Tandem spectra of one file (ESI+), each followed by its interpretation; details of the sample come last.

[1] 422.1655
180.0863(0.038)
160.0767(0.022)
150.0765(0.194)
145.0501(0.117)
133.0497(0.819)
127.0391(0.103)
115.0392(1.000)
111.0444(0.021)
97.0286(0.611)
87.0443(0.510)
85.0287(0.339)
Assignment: Likely formula C17H24O11 ([M+NH4]+, ion C17H28NO11+). Estimated probability 1.00. RT = 32 s.
Structure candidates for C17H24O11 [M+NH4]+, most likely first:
OCC1(O)COC(OCC2OC(Oc3ccc(O)cc3)C(O)C(O)C2O)C1O (0.48)
OCC1OC(Oc2ccc(O)cc2)C(OC2OCC(O)(CO)C2O)C(O)C1O (0.09)
OCC1(O)COC(OCC2OC(Oc3ccccc3O)C(O)C(O)C2O)C1O (0.08)
other (0.35)

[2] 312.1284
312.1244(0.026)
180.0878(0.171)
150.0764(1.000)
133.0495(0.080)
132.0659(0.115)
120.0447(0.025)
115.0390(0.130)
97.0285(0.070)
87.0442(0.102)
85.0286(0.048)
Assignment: Level 4: C11H22NO9+. RT = 32 s

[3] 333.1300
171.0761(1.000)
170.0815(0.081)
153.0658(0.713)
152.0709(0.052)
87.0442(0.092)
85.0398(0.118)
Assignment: Formula C13H20N2O8 ([M+H]+), rings plus double bonds: 5. No structure assigned. RT = 33 s

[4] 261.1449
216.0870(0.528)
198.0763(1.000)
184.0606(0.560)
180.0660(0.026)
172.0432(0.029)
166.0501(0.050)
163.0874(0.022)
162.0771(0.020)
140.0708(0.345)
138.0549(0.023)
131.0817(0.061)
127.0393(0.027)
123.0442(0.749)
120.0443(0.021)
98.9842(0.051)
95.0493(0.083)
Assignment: Ion formula C11H21N2O5+; adduct and structure open. Estimated probability 0.99. RT = 34 s

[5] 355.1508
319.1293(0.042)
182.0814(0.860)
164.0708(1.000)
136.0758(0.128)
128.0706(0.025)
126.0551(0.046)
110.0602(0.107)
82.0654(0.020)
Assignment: Best ion formula, uncertain: C16H23N2O7+. This ion alone may not settle the call. Estimated probability 0.90. RT = 37 s

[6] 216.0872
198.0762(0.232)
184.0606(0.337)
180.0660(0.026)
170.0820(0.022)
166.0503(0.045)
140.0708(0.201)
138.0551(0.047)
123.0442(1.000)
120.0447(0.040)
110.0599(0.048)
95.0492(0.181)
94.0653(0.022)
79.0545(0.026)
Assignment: Ion formula C9H14NO5+; adduct and structure open. Estimated probability 1.00. RT = 37 s

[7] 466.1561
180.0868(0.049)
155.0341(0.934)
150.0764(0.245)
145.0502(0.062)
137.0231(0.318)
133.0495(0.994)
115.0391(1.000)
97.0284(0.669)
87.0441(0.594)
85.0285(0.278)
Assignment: Assigned ions: 155.0341 C7H7O4+, 137.0231 C7H5O3+, 133.0495 C5H9O4+, 115.0391 C5H7O3+, 97.0284 C5H5O2+, 87.0441 C4H7O2+. Ion formula C18H28NO13+; adduct and structure open. Estimated probability 1.00. RT = 62 s

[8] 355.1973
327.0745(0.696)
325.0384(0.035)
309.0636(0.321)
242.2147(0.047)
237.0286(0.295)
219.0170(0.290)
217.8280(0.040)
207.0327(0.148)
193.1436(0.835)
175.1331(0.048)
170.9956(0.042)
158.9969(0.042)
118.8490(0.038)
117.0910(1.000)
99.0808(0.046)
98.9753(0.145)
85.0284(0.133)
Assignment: Fragment formulas: 193.1436 C9H21O4+, 175.1331 C9H19O3+, 117.0910 C6H13O2+, 99.0808 C6H11O+, 85.0284 C4H5O2+. Likely formula C15H30O9 ([M+H]+, ion C15H31O9+). Estimated probability 0.90. RT = 103 s

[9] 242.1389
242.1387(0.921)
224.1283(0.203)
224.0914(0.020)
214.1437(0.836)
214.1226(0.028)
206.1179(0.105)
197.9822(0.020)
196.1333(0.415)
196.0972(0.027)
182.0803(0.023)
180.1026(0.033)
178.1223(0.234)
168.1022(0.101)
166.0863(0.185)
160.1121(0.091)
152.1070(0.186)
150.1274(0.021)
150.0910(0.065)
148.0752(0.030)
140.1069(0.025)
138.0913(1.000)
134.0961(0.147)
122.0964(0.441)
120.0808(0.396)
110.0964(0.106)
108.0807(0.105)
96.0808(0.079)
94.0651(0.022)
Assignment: Likely formula C12H19NO4 ([M+H]+, ion C12H20NO4+). Estimated probability 0.95. RT = 105 s

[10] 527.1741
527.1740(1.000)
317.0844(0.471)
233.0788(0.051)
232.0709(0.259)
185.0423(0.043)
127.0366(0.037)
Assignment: Ion formula C22H32NaO13+; adduct and structure open. Class: Organooxygen compounds. Estimated probability 0.99. RT = 107 s

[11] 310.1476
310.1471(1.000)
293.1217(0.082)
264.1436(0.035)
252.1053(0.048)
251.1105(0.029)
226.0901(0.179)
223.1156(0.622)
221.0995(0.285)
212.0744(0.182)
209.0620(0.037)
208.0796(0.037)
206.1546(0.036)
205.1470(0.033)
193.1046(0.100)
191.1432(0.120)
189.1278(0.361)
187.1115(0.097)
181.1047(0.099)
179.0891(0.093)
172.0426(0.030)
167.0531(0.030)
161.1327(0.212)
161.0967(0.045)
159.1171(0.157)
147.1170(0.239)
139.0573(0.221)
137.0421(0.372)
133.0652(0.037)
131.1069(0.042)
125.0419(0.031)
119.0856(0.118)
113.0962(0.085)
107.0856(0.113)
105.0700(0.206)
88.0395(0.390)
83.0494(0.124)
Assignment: Ion formula C16H24NO3S+; adduct and structure open. Estimated probability 0.97. RT = 109 s

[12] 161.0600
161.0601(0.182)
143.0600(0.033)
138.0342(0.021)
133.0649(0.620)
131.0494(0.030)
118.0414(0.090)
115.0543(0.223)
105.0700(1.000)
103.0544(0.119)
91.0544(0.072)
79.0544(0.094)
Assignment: Ion formula C10H9O2+; adduct and structure open. Estimated probability 1.00. RT = 109 s

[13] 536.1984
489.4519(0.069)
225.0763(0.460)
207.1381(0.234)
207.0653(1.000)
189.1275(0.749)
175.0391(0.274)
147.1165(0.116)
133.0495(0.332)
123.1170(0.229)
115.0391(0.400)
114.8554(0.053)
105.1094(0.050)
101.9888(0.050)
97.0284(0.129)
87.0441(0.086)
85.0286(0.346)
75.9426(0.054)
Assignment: Likely formula C22H30O14 ([M+NH4]+, ion C22H34NO14+). Estimated probability 1.00. RT = 114 s.
Structure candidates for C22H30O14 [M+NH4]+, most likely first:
COc1cc(C=CC(=O)O)cc(OC)c1OC1OC(CO)C(O)C(O)C1OC1OCC(O)(CO)C1O (in silico) (0.11)
other (0.89)

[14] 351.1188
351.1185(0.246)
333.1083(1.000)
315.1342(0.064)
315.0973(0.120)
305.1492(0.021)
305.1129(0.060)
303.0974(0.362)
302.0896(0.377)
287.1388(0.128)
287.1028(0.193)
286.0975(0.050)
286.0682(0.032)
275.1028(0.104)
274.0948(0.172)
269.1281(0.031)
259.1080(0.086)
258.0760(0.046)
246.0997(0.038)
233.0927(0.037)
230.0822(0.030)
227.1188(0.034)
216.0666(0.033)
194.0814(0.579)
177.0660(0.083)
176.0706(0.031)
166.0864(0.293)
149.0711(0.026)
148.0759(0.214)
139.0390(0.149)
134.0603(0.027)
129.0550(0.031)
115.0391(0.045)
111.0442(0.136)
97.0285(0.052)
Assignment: Ion formula C16H19N2O7+; adduct and structure open. Estimated probability 0.99. RT = 125 s

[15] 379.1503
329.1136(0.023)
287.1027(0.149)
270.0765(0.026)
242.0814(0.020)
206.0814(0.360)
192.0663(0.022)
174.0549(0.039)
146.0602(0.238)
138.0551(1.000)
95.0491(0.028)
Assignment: Best ion formula, uncertain: C18H23N2O7+. Estimated probability 0.58. RT = 126 s

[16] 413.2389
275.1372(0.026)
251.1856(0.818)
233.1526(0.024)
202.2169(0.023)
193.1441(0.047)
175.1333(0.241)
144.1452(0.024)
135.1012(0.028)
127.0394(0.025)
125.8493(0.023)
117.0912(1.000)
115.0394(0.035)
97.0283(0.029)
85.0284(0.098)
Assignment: Likely formula C18H36O10 ([M+H]+, ion C18H37O10+). Class: Organooxygen compounds. Estimated probability 0.97. RT = 129 s

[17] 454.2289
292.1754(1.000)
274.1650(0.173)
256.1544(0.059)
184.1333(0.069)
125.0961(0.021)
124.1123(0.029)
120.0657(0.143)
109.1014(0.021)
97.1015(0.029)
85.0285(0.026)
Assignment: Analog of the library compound (COc1ccc(NCC(O)C(O)C(OC2OC(CO)C(O)C(O)C2O)C(O)CO)cc1); mass difference +4.0313, +H4. Ion C19H36NO11+, neutral C19H35NO11. Treat the relationship as a lead only. RT = 130 s

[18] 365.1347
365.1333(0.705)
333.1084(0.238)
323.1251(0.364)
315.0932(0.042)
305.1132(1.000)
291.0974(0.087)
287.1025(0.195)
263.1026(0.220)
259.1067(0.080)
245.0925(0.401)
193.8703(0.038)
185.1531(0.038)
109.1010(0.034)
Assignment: Likely formula C17H20N2O7 ([M+H]+, ion C17H21N2O7+). Estimated probability 0.89. RT = 137 s

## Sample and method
Organism: Cucumis melo
MS platform: Q Exactive
Sample metadata: material: leaf 5; treatment: Pseudomonas 1606 and 3610 together
Study: bacterized plants
MassIVE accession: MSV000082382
